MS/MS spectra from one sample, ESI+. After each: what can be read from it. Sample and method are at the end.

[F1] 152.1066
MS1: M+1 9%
55.0547 12 C4H7+
58.0656 11 C3H8N+
65.0390 6 C5H5+
67.0546 14 C5H7+
79.0545 6 C6H7+
82.0654 10 C5H8N+
91.0546 8 C7H7+
94.0655 12 C6H8N+
96.0811 5 C6H10N+
107.0858 13 C8H11+
108.0812 22 C7H10N+
109.0891 14
124.1125 100 C8H14N+
152.1075 38 C9H14NO+ (precursor)
Result: The ion is C9H14NO+. (p = 0.99). Eluted at 1.2 min. CE 53.

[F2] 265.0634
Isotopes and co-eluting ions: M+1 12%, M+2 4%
55.0184 100 C3H3O+
73.0287 13 C3H5O2+
91.0543 4 C7H7+
95.0495 8 C6H7O+
104.0499 56 C7H6N+
106.0655 6 C7H8N+
121.0110 19 C7H5S+
125.0155 5
134.0605 7 C8H8NO+
148.0222 38 C8H6NS+
176.0171 55 C9H6NOS+
193.0438 48 C9H9N2OS+
247.0547 22 C12H11N2O2S+
265.0650 63 C12H13N2O3S+ (precursor)
Result: Likely formula C12H12N2O3S ([M+H]+, ion C12H13N2O3S+). Class: Diazanaphthalenes. (p = 0.93). Eluted at 1.5 min. CE 53.

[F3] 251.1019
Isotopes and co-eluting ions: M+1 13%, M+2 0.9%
65.0389 11
88.0396 27 C3H6NO2+
91.0545 26 C7H7+
92.0497 19
94.0654 39 C6H8N+
95.0494 16 C6H7O+
99.0079 10 C4H3O3+
104.0498 12 C7H6N+
118.0654 18
120.0447 24 C7H6NO+
132.0447 15 C8H6NO+
146.0605 100 C9H8NO+
158.0452 12 C6H8NO4+
174.0554 24 C10H8NO2+
Result: C12H14N2O4, [M+H]+: CC(=O)NC(CC(=O)c1ccccc1N)C(=O)O or an isomer (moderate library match). Eluted at 1.6 min. CE 53.

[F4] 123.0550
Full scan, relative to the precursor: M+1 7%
53.0392 10 C4H5+
78.0341 4 C5H4N+
80.0498 80 C5H6N+
96.0447 25 C5H6NO+
123.0557 100 C6H7N2O+ (precursor)
Result: C6H6N2O, seen as [M+H]+. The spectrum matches Nicotinamide, NC(=O)c1cccnc1 (MSI level 2). Belongs to Pyridines and derivatives. Eluted at 1.6 min. CE 53.

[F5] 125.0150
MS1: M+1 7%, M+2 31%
53.9487 2
63.0233 8 C5H3+
65.0388 4 C5H5+
72.9842 6 C3H2Cl+
89.0389 42 C7H5+
90.0467 13 C7H6+•
91.9494 4
98.9998 25 C5H4Cl+
103.0520 2
125.0157 100 C7H6Cl+ (precursor)
Result: The ion is C7H6Cl+. (p = 0.99). Eluted at 1.7 min. CE 53.

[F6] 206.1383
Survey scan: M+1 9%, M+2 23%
56.0136 39 C2H2NO+
58.0656 50 C3H8N+
59.0496 12 C3H7O+
67.0545 27 C5H7+
74.0240 20 C2H4NO2+
76.0760 100 C3H10NO+
95.0494 11 C6H7O+
102.0552 21 C4H8NO2+
116.0581 12
142.0739 26
143.0818 14
170.1181 13 C9H16NO2+
188.1292 20 C9H18NO3+
206.1392 68 C9H20NO4+ (precursor)
Result: C9H19NO4, [M+H]+: Dexpanthenol or an isomer (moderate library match). CC(C)(CO)C(O)C(=O)NCCCO. Class: Lipids and lipid-like molecules > Fatty Acyls. Eluted at 1.6 min. CE 53.

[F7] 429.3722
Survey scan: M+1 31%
55.0548 15 C4H7+
57.0704 21 C4H9+
67.0545 26 C5H7+
79.0546 28 C6H7+
81.0699 22 C6H9+
91.0546 48 C7H7+
95.0496 15 C6H7O+
105.0702 20 C8H9+
119.0861 13 C9H11+
149.0971 11 C10H13O+
163.1133 14 C11H15O+
165.0915 48 C10H13O2+
191.1063 12
429.3739 100 C29H49O2+ (precursor)
Result: The ion is C29H49O2+. (p = 0.97). Eluted at 1.5 min. CE 53.

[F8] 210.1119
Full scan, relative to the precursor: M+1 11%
79.0545 31 C6H7+
94.0654 41 C6H8N+
95.0494 15 C6H7O+
106.0657 23 C7H8N+
107.0733 40 C7H9N+•
108.0810 62 C7H10N+
120.0811 15 C8H10N+
121.0889 61 C8H11N+•
122.0969 96 C8H12N+
152.0711 57 C8H10NO2+
164.1075 58 C10H14NO+
166.0869 69 C9H12NO2+
168.1024 50 C9H14NO2+
210.1130 100 C11H16NO3+ (precursor)
Result: Likely formula C11H15NO3 ([M+H]+, ion C11H16NO3+). Class: Carboxylic acids and derivatives. (p = 0.76). Eluted at 1.4 min. CE 53.

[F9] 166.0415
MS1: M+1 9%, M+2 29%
63.0233 5 C5H3+
89.0389 32 C7H5+
90.0467 11 C7H6+•
99.0000 17 C5H4Cl+
125.0157 100 C7H6Cl+
Result: The ion is C9H9ClN+. Class: Benzene and substituted derivatives. (p = 0.99). Eluted at 1.7 min. CE 53.

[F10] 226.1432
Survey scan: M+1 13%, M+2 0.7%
55.0547 15 C4H7+
67.0545 19 C5H7+
69.0702 33 C5H9+
84.0812 17 C5H10N+
94.0655 15 C6H8N+
95.0496 16 C6H7O+
96.0809 16 C6H10N+
110.0604 80 C6H8NO+
111.0683 39
112.0762 14 C6H10NO+
124.0762 65 C7H10NO+
152.1439 18 C10H18N+
180.1391 32 C11H18NO+
226.1443 100 C12H20NO3+ (precursor)
Result: Likely formula C12H19NO3 ([M+H]+, ion C12H20NO3+). Class: Carboxylic acids and derivatives. (p = 0.88). Eluted at 1.5 min. CE 53.
Possible structures for C12H19NO3 [M+H]+ (probability): C=CC12CCC(=O)N1C(C(C)(C)C)OC2O, p=10%; not listed, p=90%

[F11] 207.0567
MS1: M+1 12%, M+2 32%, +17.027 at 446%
67.0546 8 C5H7+
89.0389 14 C7H5+
95.0495 9 C6H7O+
102.0468 8
115.0546 15 C9H7+
116.0625 11 C9H8+•
125.0157 100 C7H6Cl+
128.0625 12 C10H8+•
129.0702 11 C10H9+
138.9949 8 C7H4ClO+
141.0703 7 C11H9+
165.0107 11 C9H6ClO+
179.0625 10 C11H12Cl+
207.0576 25 C12H12ClO+ (precursor)
Result: The ion is C12H12ClO+. (p = 0.99). Eluted at 1.7 min. CE 53.
Possible structures for C12H13ClO2 [M+H-H2O]+ (probability): 2-(2-chlorophenyl)-2-hydroxycyclohexan-1-one, O=C1CCCCC1(O)c1ccccc1Cl, p=15%; not listed, p=85%

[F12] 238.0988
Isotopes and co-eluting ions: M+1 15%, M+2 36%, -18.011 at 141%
66.0478 6
89.0387 13 C7H5+
89.9133 6
115.0546 36 C9H7+
116.0623 29 C9H8+•
125.0158 100 C7H6Cl+
127.0127 7
138.0109 35 C7H5ClN+
141.0705 8 C11H9+
143.0734 41 C10H9N+•
149.0161 13 C9H6Cl+
178.0424 81 C10H9ClN+
182.7894 7
238.1006 18 C13H17ClNO+ (precursor)
Result: Likely formula C13H16ClNO ([M+H]+, ion C13H17ClNO+). (p = 0.75). Eluted at 1.3 min. CE 53.
Possible structures for C13H16ClNO [M+H]+ (probability): Ketamine, CNC1(c2ccccc2Cl)CCCCC1=O, p=44%; N-[(4-chlorophenyl)-cyclohexylmethylidene]hydroxylamine, ON=C(c1ccc(Cl)cc1)C1CCCCC1, p=5%; not listed, p=51%

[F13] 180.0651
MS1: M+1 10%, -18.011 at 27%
51.0235 5 C4H3+
53.0391 16
77.0388 8 C6H5+ phenyl
95.0495 65 C6H7O+
105.0339 100 C7H5O+ benzoyl
105.0446 19
Result: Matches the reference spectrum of Hippuric acid. Formula C9H9NO3, ion [M+H]+, structure O=C(O)CNC(=O)c1ccccc1. Belongs to Benzenoids / Benzene and substituted derivatives. Eluted at 1.6 min. CE 53.

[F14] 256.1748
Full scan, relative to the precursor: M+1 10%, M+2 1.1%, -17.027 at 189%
58.0292 56
89.0600 58 C4H9O2+
127.0125 99
165.8683 50
239.1505 100 C10H23O6+
Result: The ion is C10H26NO6+. This ion alone may not settle the call. (p = 0.96). Eluted at 1.5 min. CE 53.

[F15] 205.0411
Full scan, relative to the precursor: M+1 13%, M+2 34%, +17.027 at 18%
91.0546 11 C7H7+
115.0548 48 C9H7+
125.0157 9 C7H6Cl+
128.0504 19
141.0704 100 C11H9+
142.0782 51 C11H10+•
146.0606 38
152.0625 33 C12H8+•
165.0108 16 C9H6ClO+
168.0576 14
169.0651 27 C12H9O+
170.0733 29 C12H10O+•
177.0472 16 C11H10Cl+
205.0421 79 C12H10ClO+ (precursor)
Result: The ion is C12H10ClO+. (p = 0.99). Eluted at 1.5 min. CE 53.

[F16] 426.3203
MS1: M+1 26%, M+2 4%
55.0547 47 C4H7+
67.0546 50 C5H7+
79.0545 58 C6H7+
81.0702 45 C6H9+
91.0545 100 C7H7+
93.0704 37 C7H9+
105.0703 96 C8H9+
119.0855 48 C9H11+
129.0703 33
143.0860 32 C11H11+
145.1017 41 C11H13+
355.2645 58 C24H35O2+
373.2744 67 C24H37O3+
426.3223 54 C24H44NO5+ (precursor)
Result: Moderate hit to cholic acid, C1CC2C3C(O)CC4CC(O)CCC4(C)C3CC(O)C2(C)C1C(C)CCC(=O)O; C24H40O5 as [M+NH4]+. The formula is firmer than the structure. (Lipids and lipid-like molecules / Steroids and steroid derivatives). Eluted at 1.6 min. CE 53.

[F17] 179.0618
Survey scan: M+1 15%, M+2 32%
89.0389 20 C7H5+
90.0466 6
99.0000 9 C5H4Cl+
115.0546 15 C9H7+
116.0626 6
125.0157 100 C7H6Cl+
128.0624 4
129.0704 9 C10H9+
141.0703 8
142.0783 6
179.0624 9 C11H12Cl+ (precursor)
Result: The ion is C11H12Cl+. Class: Benzene and substituted derivatives. Possibly formed in the source. (p = 0.99). Eluted at 1.7 min. CE 53.

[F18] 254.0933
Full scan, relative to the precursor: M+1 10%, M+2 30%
58.0292 47 C2H4NO+
89.0390 22 C7H5+
115.0543 24 C9H7+
117.0576 17 C8H7N+•
125.0158 86 C7H6Cl+
128.0627 25 C10H8+•
131.0736 28 C9H9N+•
141.0703 30 C11H9+
152.0268 55 C8H7ClN+
157.9362 16
166.0422 24 C9H9ClN+
177.0470 21 C11H10Cl+
179.0627 17 C11H12Cl+
254.0940 100 C13H17ClNO2+ (precursor)
Result: Likely formula C13H16ClNO2 ([M+H]+, ion C13H17ClNO2+). (p = 0.91). Eluted at 1.4 min. CE 53.
Possible structures for C13H16ClNO2 [M+H]+ (probability): Cyclohexanone, 2-(2-chlorophenyl)-6-hydroxy-2-(methylamino), CNC1(c2ccccc2Cl)CCCC(O)C1=O, p=11%; not listed, p=89%

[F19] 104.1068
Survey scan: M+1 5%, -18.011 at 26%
50.0133 7
58.0656 22 C3H8N+
60.0812 51 C3H10N+
60.9459 7
72.9345 8
91.9484 13
91.9533 11
104.1073 100 C5H14NO+ (precursor)
Result: The ion is C5H14NO+. Class: Organonitrogen compounds. (p = 1.00). Eluted at 1.3 min. CE 53.

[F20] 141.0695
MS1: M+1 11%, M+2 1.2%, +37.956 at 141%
58.0292 5
91.0545 7 C7H7+
100.0761 48
115.0546 100 C9H7+
141.0704 88 C11H9+ (precursor)
Result: The ion is C11H9+. Possibly formed in the source. (p = 0.97). Eluted at 1.4 min. CE 53.

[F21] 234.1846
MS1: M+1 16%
57.0704 18 C4H9+
91.0544 4 C7H7+
95.0493 3 C6H7O+
107.0495 13 C7H7O+
121.0651 3 C8H9O+
135.0686 4 C8H9NO+•
135.0808 5 C9H11O+
148.0763 4 C9H10NO+
149.0841 5 C9H11NO+•
162.0920 10 C10H12NO+
178.1232 16 C11H16NO+
204.1378 3
218.1549 7 C14H20NO+
234.1859 100 C15H24NO+ (precursor)
Result: Likely formula C15H23NO ([M+H]+, ion C15H24NO+). (p = 0.93). Eluted at 1.2 min. CE 53.
Possible structures for C15H23NO [M+H]+ (probability): 2,6-ditert-butyl-4-methanimidoylphenol, CC(C)(C)c1cc(C=N)cc(C(C)(C)C)c1O, p=14%; not listed, p=86%

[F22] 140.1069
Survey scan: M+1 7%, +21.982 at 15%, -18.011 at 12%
55.0547 12 C4H7+
58.0656 7 C3H8N+
63.9139 5
83.0495 16 C5H7O+
84.0446 36 C4H6NO+
98.0966 10 C6H12N+
100.0759 6 C5H10NO+
119.9881 6
122.0969 38 C8H12N+
123.0814 7 C8H11O+
140.1074 100 C8H14NO+ (precursor)
Result: The ion is C8H14NO+. (p = 1.00). Eluted at 1.5 min. CE 53.

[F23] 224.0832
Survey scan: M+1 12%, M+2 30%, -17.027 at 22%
67.0546 4 C5H7+
89.0388 9 C7H5+
98.9999 4 C5H4Cl+
115.0546 9 C9H7+
116.0631 7
125.0157 100 C7H6Cl+
128.0625 8
129.0711 5 C10H9+
142.0736 5
153.0705 6
154.0781 4
179.0626 10 C11H12Cl+
207.0578 19 C12H12ClO+
224.0842 7 C12H15ClNO+ (precursor)
Result: The ion is C12H15ClNO+. Class: Benzene and substituted derivatives. (p = 1.00). Eluted at 1.6 min. CE 53.

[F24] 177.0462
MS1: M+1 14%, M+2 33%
65.0389 11 C5H5+
89.0385 7 C7H5+
90.9093 4
91.0546 10 C7H7+
110.0602 5
115.0547 34 C9H7+
125.0156 18 C7H6Cl+
126.0467 5
141.0703 100 C11H9+
142.0782 66 C11H10+•
149.0158 7 C9H6Cl+
162.0239 11 C10H7Cl+•
177.0468 23 C11H10Cl+ (precursor)
Result: The ion is C11H10Cl+. Possibly formed in the source. (p = 0.99). Eluted at 1.6 min. CE 53.

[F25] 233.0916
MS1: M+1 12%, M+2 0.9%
79.0545 11 C6H7+
89.0389 7 C7H5+
91.0545 30 C7H7+
106.0655 13 C7H8N+
116.0499 15 C8H6N+
118.0655 16 C8H8N+
134.0605 5 C8H8NO+
144.0451 12 C9H6NO+
161.0715 100 C9H9N2O+
233.0928 69 C12H13N2O3+ (precursor)
Result: Likely formula C12H12N2O3 ([M+H]+, ion C12H13N2O3+). Class: Diazanaphthalenes. (p = 1.00). Eluted at 1.4 min. CE 53.
Possible structures for C12H12N2O3 [M+H]+ (probability): 3-(8-methyl-4-oxoquinazolin-3-yl)propanoic acid, Cc1cccc2c(=O)n(CCC(=O)O)cnc12, p=44%; 3-(6-methyl-4-oxoquinazolin-3-yl)propanoic acid, Cc1ccc2ncn(CCC(=O)O)c(=O)c2c1, p=6%; 3-(5-methyl-4-oxoquinazolin-3-yl)propanoic acid, Cc1cccc2ncn(CCC(=O)O)c(=O)c12, p=4%; not listed, p=46%

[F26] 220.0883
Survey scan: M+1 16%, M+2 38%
115.0547 25 C9H7+
125.0158 55 C7H6Cl+
128.0628 63 C10H8+•
141.0707 26 C11H9+
145.0654 20
149.0160 31 C9H6Cl+
152.0274 19 C8H7ClN+
152.0624 12
153.0708 15
155.0608 15
155.0863 13 C12H11+
156.0939 15 C12H12+•
163.0320 37 C10H8Cl+
220.0892 100 C13H15ClN+ (precursor)
Result: The ion is C13H15ClN+. Class: Benzene and substituted derivatives. (p = 0.98). Eluted at 1.3 min. CE 53.

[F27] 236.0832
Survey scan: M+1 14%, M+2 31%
115.0548 32 C9H7+
125.0157 16 C7H6Cl+
141.0704 100 C11H9+
142.0782 54 C11H10+•
149.0161 7 C9H6Cl+
152.0269 5 C8H7ClN+
152.0625 10 C12H8+•
162.0234 11 C10H7Cl+•
169.0654 10 C9H12ClN+•
170.0728 14 C9H13ClN+
177.0473 18 C11H10Cl+
205.0416 15 C12H10ClO+
236.0850 18 C13H15ClNO+ (precursor)
Result: The ion is C13H15ClNO+. Class: Benzene and substituted derivatives. (p = 0.99). Eluted at 1.3 min. CE 53.

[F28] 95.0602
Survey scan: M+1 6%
54.0344 100 C3H4N+
Result: The ion is C5H7N2+. (p = 0.98). Eluted at 1.6 min. CE 53.

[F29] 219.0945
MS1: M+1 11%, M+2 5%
53.0391 7 C4H5+
56.0500 100 C3H6N+
79.0545 32 C6H7+
95.0495 17
103.0546 24 C8H7+
105.0451 6 C6H5N2+
105.0703 45 C8H9+
130.0655 14 C9H8N+
131.0734 8
164.0535 42 C9H10NS+
219.0957 54 C12H15N2S+ (precursor)
Result: Likely formula C12H14N2S ([M+H]+, ion C12H15N2S+). Class: Benzene and substituted derivatives. (p = 0.96). Eluted at 1.2 min. CE 53.
Possible structures for C12H14N2S [M+H]+ (probability): C#CCNC(=S)Nc1c(C)cccc1C (in silico), p=13%; not listed, p=87%

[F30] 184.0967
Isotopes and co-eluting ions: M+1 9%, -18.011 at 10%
53.0392 13 C4H5+
61.0319 4
79.0546 56 C6H7+
81.0702 100 C6H9+
100.0622 6
109.0651 91 C7H9O+
Result: The ion is C9H14NO3+. Class: Carboxylic acids and derivatives. (p = 1.00). Eluted at 1.5 min. CE 53.

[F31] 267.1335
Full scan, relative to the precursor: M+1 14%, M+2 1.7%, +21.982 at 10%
56.0499 8 C3H6N+
67.0546 6 C5H7+
80.0498 26 C5H6N+
82.0654 5 C5H8N+
84.0811 27 C5H10N+
106.0654 11 C7H8N+
117.0703 6 C9H9+
118.0656 6 C8H8N+
119.0735 9
134.0969 100 C9H12N+
161.1078 13 C10H13N2+
162.0922 15 C10H12NO+
197.1292 6 C10H17N2O2+
239.1398 17 C12H19N2O3+
Result: Likely formula C13H18N2O4 ([M+H]+, ion C13H19N2O4+). Class: Carboxylic acids and derivatives. (p = 0.90). Eluted at 1.5 min. CE 53.
Possible structures for C13H18N2O4 [M+H]+ (probability): CC(=O)NC(CCCCn1cccc1C=O)C(=O)O (in silico), p=22%; not listed, p=78%

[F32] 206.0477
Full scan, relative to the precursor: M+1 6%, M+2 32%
58.9955 100 C2H3S+
86.9902 12 C3H3OS+
100.0218 43 C4H6NS+
102.0553 15 C4H8NO2+
105.0010 9 C3H5O2S+
116.0580 15
140.0081 7
142.0735 47
143.0816 19
146.0274 20 C5H8NO2S+
153.0658 14
170.0687 13
171.0763 8
206.0456 34
Result: Likely formula C7H11NO4S ([M+H]+, ion C7H12NO4S+). Class: Carboxylic acids and derivatives. (p = 0.98). Eluted at 1.4 min. CE 53.

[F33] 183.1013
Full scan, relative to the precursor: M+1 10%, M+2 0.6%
53.0390 4 C4H5+
55.0547 7 C4H7+
65.0389 6 C5H5+
67.0546 35 C5H7+
68.9975 23 C3HO2+
71.0495 5 C4H7O+
79.0546 9 C6H7+
81.0701 7 C6H9+
87.0080 10 C3H3O3+
91.0546 13 C7H7+
95.0493 7 C6H7O+
109.1015 8 C8H13+
139.0397 4 C7H7O3+
183.1023 100 C10H15O3+ (precursor)
Result: The ion is C10H15O3+. Class: Pyrans. (p = 1.00). Eluted at 1.3 min. CE 53.

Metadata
Sample origin: Rattus norvegicus
Acquired on: Thermo Q Exactive Orbitrap
Study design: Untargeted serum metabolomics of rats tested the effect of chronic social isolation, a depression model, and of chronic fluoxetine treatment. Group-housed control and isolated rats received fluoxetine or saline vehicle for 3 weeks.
Run details: treatment: vehicle (saline); time: 3 weeks treatment; material: serum; health: chronic social isolation (depression model); group: Chronic social isolation
Data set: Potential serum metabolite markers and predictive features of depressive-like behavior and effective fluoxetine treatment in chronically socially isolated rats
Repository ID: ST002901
